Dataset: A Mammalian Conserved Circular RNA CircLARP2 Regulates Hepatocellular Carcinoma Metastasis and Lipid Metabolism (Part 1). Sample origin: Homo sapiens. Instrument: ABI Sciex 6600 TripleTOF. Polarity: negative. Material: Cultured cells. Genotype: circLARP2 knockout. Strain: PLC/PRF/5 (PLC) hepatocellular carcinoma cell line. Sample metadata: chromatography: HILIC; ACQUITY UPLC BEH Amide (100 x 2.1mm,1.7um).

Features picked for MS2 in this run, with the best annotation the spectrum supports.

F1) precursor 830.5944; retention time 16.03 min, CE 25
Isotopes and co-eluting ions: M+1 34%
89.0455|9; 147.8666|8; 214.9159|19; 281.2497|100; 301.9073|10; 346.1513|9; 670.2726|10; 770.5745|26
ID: phosphatidylcholine; PC 18:1_18:1; C44H84NO8P; [M+HCOO]-. Double-bond positions are not determined.
Fragment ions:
281.2497 = C18H33O2-
770.5745 = C43H81NO8P-

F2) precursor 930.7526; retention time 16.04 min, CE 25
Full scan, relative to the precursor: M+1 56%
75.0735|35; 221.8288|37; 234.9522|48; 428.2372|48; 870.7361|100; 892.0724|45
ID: Not annotated.

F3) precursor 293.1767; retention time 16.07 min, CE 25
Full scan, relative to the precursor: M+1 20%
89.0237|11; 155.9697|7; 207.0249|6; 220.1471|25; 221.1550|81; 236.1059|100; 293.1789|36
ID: The ion is C17H25O4-.
Fragment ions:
89.0237 = C3H5O3-
220.1471 = C14H20O2-•
221.1550 = C14H21O2-
236.1059 = C13H16O4-•
293.1789 = C17H25O4- (precursor)

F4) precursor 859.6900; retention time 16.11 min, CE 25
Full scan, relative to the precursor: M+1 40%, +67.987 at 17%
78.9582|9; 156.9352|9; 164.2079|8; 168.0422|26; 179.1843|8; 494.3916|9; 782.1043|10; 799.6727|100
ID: No annotation.

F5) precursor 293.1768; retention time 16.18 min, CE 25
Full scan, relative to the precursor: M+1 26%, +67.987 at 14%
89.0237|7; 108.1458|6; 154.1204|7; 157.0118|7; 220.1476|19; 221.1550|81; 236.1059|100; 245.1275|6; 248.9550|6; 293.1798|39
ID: Likely formula C17H26O4 ([M-H]-, ion C17H25O4-).
Fragment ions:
220.1476 = C14H20O2-•
221.1550 = C14H21O2-
236.1059 = C13H16O4-•
293.1798 = C17H25O4- (precursor)
Candidates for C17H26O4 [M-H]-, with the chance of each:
0.18 CC(C)(C)C1=CC(O)(CCC(=O)O)C=C(C(C)(C)C)C1=O
0.04 CCOC(=O)C1=CC(O)(C(C)(C)C)C(=O)C(C(C)(C)C)=C1
0.04 (3,5-ditert-butyl-4-hydroxyphenyl) 3-hydroxypropanoate, CC(C)(C)c1cc(OC(=O)CCO)cc(C(C)(C)C)c1O
0.74 something else
